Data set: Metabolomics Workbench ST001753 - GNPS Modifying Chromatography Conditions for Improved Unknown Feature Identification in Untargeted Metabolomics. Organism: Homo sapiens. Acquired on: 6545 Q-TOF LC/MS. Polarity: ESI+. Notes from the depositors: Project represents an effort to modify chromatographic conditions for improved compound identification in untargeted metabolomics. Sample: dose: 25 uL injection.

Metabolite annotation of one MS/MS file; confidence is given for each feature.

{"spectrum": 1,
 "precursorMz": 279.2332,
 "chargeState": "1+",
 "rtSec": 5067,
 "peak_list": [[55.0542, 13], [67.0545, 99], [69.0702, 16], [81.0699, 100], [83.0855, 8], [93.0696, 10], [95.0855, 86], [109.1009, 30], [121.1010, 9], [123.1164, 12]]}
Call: Ion formula C18H31O2+; adduct and structure open. Likely class: Fatty Acyls. Confidence 1.00.

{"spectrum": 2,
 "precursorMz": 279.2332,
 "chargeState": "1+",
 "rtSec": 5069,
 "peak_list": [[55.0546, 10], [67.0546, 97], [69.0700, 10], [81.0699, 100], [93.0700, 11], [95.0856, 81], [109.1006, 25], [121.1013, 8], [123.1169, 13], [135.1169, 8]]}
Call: Ion formula C18H31O2+; adduct and structure open. Likely class: Fatty Acyls. Confidence 1.00.

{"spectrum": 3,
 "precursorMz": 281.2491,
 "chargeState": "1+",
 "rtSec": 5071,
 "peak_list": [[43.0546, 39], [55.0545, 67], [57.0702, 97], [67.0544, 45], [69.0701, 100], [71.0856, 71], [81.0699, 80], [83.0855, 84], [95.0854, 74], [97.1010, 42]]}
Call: 9,10-Dihydroxystearic acid, C18H36O4, [M+H-2H2O]+, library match (level 2). SMILES CCCCCCCCC(O)C(O)CCCCCCCC(=O)O In shorthand, FA 18:0;O2. Branching and double-bond position are not determined by this spectrum. Class: Lipids and lipid-like molecules / Fatty Acyls.

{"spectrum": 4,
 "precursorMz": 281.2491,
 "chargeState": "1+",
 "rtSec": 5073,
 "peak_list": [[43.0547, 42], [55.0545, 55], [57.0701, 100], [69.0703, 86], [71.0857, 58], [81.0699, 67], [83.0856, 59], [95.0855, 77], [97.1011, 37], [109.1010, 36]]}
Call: Putatively 9,10-Dihydroxystearic acid (C18H36O4, [M+H-2H2O]+): CCCCCCCCC(O)C(O)CCCCCCCC(=O)O Shorthand FA 18:0;O2. Branching and double-bond position are not determined by this spectrum. Class: Lipids and lipid-like molecules / Fatty Acyls.

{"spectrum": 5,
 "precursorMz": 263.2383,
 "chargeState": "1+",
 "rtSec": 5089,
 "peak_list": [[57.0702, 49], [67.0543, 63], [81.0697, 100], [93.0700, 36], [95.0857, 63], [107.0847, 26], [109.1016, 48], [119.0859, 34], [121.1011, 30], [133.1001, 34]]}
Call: Ion formula C18H31O+; adduct and structure open. Confidence 0.99.

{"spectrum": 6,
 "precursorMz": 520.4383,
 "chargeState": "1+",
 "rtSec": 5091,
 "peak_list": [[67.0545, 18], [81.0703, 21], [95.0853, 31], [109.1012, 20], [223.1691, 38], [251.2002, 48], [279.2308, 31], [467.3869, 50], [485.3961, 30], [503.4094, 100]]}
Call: Tentative composition C32H58NO4+. Confidence 0.80.

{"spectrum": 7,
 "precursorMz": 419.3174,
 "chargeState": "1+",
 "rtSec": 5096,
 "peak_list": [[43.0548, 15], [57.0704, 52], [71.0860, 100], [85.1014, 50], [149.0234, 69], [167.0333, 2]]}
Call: Peaks explained: 149.0234 C8H5O3+, 71.0860 C5H11+. Neutral formula C26H42O4 ([M+H]+); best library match Bis(3,5,5-trimethylhexyl) phthalate, SMILES C(C(C)CCOC(=O)c1ccccc1C(=O)OCCC(C)CC(C)(C)C)C(C)(C)C. Ambiguous: Maxacalcitol (C=C1C(=CC=C2CCCC3(C)C2CCC3C(C)OCCC(C)(C)O)CC(O)CC1O) fits too.

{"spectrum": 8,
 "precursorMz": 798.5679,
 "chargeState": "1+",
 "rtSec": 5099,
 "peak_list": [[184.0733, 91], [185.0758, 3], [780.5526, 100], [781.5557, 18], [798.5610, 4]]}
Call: Peaks explained: 780.5526 C44H79NO8P+, 184.0733 C5H15NO4P+. Lipid PC 36:4;O (C44H80NO9P, [M+H]+); chains and positions are not fixed. Confidence 0.93.

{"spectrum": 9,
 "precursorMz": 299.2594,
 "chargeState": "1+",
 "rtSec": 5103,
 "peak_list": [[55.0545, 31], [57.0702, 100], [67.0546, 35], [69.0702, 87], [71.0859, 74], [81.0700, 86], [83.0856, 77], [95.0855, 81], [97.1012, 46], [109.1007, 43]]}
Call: Ion formula C18H35O3+; adduct and structure open. Confidence 1.00.

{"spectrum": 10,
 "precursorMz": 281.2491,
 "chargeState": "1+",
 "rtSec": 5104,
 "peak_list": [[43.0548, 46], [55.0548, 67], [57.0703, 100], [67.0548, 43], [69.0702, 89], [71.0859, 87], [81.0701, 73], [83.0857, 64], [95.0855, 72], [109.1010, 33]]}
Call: Ion formula C18H33O2+; adduct and structure open. Another ion of the same compound would help confirm this. Confidence 0.93.

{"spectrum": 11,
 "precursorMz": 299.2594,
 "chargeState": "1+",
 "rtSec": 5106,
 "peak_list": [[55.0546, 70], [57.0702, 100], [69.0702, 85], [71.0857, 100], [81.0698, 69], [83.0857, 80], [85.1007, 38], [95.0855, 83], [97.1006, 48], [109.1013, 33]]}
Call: Ion formula C18H35O3+; adduct and structure open. Likely class: Fatty Acyls. Confidence 1.00.

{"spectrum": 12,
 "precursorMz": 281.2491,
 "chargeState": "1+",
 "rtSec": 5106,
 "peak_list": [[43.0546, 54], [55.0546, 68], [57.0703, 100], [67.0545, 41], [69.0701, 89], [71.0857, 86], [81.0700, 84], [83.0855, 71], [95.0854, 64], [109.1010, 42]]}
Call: Ion formula C18H33O2+; adduct and structure open. Another ion of the same compound would help confirm this. Confidence 0.94.

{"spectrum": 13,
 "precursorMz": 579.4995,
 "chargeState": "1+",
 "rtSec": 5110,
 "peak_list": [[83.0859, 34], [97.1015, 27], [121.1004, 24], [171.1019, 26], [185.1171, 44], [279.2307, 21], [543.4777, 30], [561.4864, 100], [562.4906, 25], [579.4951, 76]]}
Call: Tentative composition C36H67O5+. Confidence 0.74.

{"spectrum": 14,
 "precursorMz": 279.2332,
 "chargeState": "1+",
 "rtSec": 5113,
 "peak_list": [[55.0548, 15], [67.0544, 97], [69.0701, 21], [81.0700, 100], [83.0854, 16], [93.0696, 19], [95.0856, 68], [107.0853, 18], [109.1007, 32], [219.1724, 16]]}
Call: Peaks explained: 81.0700 C6H9+, 67.0544 C5H7+. Ion formula C18H31O2+; adduct and structure open. Likely class: Fatty Acyls. Confidence 1.00.

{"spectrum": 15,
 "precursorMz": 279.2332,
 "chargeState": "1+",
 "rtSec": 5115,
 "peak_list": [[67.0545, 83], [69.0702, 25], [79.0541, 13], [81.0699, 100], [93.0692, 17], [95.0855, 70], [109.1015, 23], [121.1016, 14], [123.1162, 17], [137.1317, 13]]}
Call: Ion formula C18H31O2+; adduct and structure open. Likely class: Fatty Acyls. Confidence 1.00.

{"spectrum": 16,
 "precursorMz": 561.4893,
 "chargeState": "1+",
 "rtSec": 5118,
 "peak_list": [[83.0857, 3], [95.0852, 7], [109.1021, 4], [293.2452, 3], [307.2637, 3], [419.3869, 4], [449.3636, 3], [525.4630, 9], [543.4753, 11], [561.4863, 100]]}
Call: Ion formula C36H65O4+; adduct and structure open. Likely class: Fatty Acyls. Confidence 0.99.

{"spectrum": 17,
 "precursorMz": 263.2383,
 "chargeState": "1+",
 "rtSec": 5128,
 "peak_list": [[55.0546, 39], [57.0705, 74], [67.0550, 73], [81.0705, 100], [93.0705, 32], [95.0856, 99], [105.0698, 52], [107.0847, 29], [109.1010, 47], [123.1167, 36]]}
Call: Assigned ions: 109.1010 C8H13+, 105.0698 C8H9+, 95.0856 C7H11+, 81.0705 C6H9+, 67.0550 C5H7+, 57.0705 C4H9+. Ion C18H31O+, likely [M+H]+ of C18H30O; structure open. Likely class: Prenol lipids. Confidence 0.84.
Candidates for C18H30O [M+H]+, with the chance of each: 3,7,11-trimethyl-4-prop-1-en-2-yldodec-10-en-1-yn-3-ol, C#CC(C)(O)C(CCC(C)CCC=C(C)C)C(=C)C, p=0.08; 5-ethyl-9,13-dimethyltetradeca-3,8,12-trien-2-one, CCC(C=CC(C)=O)CCC=C(C)CCC=C(C)C, p=0.05; C=C1CCC2C(C)(C)CCCC2(C)C1CCC(C)=O, p=0.04; CC(C)=CCCC(C)C1CCC2C(=O)CCCC21C, p=0.03; C=C(C)CCC1C(=O)CCC2C(C)(C)CCCC12C, p=0.03; none of these, p=0.77

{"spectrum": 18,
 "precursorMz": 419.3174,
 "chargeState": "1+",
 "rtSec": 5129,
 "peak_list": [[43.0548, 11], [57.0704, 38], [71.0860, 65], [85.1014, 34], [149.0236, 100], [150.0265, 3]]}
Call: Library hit: Bis(3,5,5-trimethylhexyl) phthalate; C26H42O4; [M+H]+; CC(C)(C)CC(C)CCOC(=O)c1ccccc1C(=O)OCCC(C)CC(C)(C)C. The spectrum does not separate it from Maxacalcitol (C=C1C(=CC=C2CCCC3(C)C2CCC3C(C)OCCC(C)(C)O)CC(O)CC1O).

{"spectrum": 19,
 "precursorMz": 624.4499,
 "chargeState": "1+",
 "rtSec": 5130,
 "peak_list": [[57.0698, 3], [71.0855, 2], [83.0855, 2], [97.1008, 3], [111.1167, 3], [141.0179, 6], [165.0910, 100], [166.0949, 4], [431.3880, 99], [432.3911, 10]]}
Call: Ion C35H62NO8+, likely [M+NH4]+ of C35H58O8; structure open. Likely class: Prenol lipids. Confidence 0.98.
Candidates for C35H58O8 [M+NH4]+, with the chance of each: Cc1c(C)c2c(c(C)c1OC1OC(C(=O)O)C(O)C(O)C1O)CCC(C)(CCCC(C)CCCC(C)CCCC(C)C)O2 (in silico), p=0.21; none of these, p=0.79

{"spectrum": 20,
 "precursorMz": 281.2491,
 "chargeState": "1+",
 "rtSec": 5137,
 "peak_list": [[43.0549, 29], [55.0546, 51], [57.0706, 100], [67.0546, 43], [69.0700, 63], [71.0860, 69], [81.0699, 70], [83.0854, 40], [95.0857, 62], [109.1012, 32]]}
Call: Assigned ions: 95.0857 C7H11+, 81.0699 C6H9+, 71.0860 C5H11+, 69.0700 C5H9+, 57.0706 C4H9+, 55.0546 C4H7+. [M+H-2H2O]+ of 9,10-Dihydroxystearic acid (C18H36O4); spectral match. CCCCCCCCC(O)C(O)CCCCCCCC(=O)O Branching and double-bond position are not determined by this spectrum. Compound class: Lipids and lipid-like molecules / Fatty Acyls.

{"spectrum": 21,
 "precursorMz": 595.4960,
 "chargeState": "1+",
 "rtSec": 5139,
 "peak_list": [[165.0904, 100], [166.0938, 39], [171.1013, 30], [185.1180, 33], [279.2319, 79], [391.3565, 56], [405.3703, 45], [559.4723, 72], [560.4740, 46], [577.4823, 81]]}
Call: Peaks explained: 577.4823 C36H65O5+, 165.0904 C10H13O2+. Tentative composition C36H67O6+. Confidence 0.54.

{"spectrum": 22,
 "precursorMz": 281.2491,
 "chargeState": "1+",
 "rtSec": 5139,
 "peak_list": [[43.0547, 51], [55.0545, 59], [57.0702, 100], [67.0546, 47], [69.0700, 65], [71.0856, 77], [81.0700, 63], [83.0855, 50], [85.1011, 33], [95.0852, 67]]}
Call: Neutral formula C18H36O4 ([M+H-2H2O]+); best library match 9,10-Dihydroxystearic acid, SMILES CCCCCCCCC(O)C(O)CCCCCCCC(=O)O. In shorthand, FA 18:0;O2. Branching and double-bond position are not determined by this spectrum. Class: Lipids and lipid-like molecules / Fatty Acyls.

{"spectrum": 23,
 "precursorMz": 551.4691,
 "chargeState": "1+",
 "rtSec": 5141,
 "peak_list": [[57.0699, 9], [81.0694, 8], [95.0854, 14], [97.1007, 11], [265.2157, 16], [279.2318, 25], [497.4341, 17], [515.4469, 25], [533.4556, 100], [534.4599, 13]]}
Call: Fragment formulas: 533.4556 C34H61O4+, 515.4469 C34H59O3+, 497.4341 C34H57O2+, 279.2318 C18H31O2+. Tentative composition C34H63O5+. Confidence 0.80.

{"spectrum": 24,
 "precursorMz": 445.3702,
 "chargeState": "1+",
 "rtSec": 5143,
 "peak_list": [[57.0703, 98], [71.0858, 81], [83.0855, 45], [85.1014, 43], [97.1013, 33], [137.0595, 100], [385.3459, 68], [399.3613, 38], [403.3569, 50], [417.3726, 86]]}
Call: Ion formula C29H49O3+; adduct and structure open. Likely class: Prenol lipids. Confidence 0.92.

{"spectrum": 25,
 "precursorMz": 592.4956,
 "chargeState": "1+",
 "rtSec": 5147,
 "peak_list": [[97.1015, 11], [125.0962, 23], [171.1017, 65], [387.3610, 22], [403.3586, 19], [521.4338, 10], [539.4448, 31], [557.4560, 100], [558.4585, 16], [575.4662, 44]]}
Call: Ion C36H66NO5+, likely [M+NH4]+ of C36H62O5; structure open. Confidence 0.82.

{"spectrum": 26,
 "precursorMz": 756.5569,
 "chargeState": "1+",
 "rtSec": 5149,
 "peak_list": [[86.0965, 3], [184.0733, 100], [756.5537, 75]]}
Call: Ion C42H79NO8P+, likely [M+H]+ of C42H78NO8P; structure open. Likely class: Glycerophospholipids. Confidence 0.95.

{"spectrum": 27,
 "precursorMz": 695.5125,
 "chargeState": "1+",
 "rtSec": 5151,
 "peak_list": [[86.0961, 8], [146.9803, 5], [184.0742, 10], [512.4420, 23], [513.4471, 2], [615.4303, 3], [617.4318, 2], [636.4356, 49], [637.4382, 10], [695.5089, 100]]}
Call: Ion C37H73N2NaO6P+, likely [M+Na]+ of C37H73N2O6P; structure open. Likely class: Sphingolipids. Confidence 0.95.

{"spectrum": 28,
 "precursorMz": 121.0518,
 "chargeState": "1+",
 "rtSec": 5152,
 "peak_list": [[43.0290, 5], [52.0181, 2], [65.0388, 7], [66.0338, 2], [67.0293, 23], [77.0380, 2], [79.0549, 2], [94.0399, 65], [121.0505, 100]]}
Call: Purine, C5H4N4, [M+H]+, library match (level 2). SMILES c1ncc2nc[nH]c2n1 No standard was run, so an isomer is possible. Compound class: Organoheterocyclic compounds / Imidazopyrimidines.

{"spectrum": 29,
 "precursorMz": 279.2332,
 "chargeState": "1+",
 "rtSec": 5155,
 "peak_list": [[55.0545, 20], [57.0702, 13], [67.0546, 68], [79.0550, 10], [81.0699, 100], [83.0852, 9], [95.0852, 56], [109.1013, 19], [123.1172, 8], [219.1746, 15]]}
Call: Ion formula C18H31O2+; adduct and structure open. Likely class: Fatty Acyls. Confidence 1.00.

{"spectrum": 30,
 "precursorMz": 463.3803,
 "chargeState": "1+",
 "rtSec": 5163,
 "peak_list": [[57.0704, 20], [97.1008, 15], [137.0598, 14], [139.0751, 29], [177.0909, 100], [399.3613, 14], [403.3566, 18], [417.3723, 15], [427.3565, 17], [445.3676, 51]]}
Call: Assigned ions: 445.3676 C29H49O3+, 427.3565 C29H47O2+, 403.3566 C27H47O2+, 177.0909 C11H13O2+, 139.0751 C8H11O2+, 57.0704 C4H9+. Ion formula C29H51O4+; adduct and structure open. Confidence 0.99.

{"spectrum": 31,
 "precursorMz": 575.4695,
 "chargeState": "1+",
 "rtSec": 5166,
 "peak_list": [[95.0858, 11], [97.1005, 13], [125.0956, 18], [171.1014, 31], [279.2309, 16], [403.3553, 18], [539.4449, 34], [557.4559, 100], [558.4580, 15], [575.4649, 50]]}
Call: Ion formula C36H63O5+; adduct and structure open. Confidence 0.95.

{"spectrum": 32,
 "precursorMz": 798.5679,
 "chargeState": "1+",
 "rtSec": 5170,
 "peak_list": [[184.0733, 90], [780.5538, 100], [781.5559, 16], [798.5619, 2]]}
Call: Lipid PC 36:4;O (C44H80NO9P, [M+H]+); chains and positions are not fixed. Confidence 0.93.

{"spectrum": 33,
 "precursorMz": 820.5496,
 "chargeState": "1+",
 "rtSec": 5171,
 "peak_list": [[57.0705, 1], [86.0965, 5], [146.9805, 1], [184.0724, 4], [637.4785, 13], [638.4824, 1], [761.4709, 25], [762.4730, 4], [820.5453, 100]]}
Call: Ion C44H80NNaO9P+, likely [M+Na]+ of C44H80NO9P; structure open. Likely class: Glycerophospholipids. Confidence 0.94.

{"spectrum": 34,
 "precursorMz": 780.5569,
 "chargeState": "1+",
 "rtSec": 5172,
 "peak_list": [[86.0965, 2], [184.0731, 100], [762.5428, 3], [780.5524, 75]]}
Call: Lipid: PC 36:5 (C44H78NO8P, [M+H]+). Sum composition; the individual chains are not resolved. Co-elutes with 32, which gives this ion as a fragment: possibly formed in the source.

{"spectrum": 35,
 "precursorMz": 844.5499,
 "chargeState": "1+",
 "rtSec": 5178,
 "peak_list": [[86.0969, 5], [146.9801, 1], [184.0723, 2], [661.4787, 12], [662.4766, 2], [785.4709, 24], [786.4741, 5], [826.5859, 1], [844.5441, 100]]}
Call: Lipid PC 38:6;O (C46H80NO9P, [M+Na]+); chains and positions are not fixed. Confidence 0.94.

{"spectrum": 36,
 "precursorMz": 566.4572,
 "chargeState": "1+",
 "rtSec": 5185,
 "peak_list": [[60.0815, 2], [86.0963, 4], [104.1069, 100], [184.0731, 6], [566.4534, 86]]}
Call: Fragment formulas: 184.0731 C5H15NO4P+, 104.1069 C5H14NO+. Ion formula C30H65NO6P+; adduct and structure open. Likely class: Glycerophospholipids. Confidence 1.00.

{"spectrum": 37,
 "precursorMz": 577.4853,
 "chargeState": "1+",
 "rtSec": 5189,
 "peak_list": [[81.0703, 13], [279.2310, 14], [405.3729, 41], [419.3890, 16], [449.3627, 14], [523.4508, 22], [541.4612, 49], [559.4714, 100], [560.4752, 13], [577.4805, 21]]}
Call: Tentative composition C36H65O5+. Confidence 0.87.

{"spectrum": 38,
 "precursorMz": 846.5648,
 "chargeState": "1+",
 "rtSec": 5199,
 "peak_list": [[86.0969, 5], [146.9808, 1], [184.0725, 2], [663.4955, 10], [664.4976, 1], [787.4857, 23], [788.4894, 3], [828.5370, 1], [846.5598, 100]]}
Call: Lipid PC 38:5;O (C46H82NO9P, [M+Na]+); chains and positions are not fixed. Confidence 0.96.
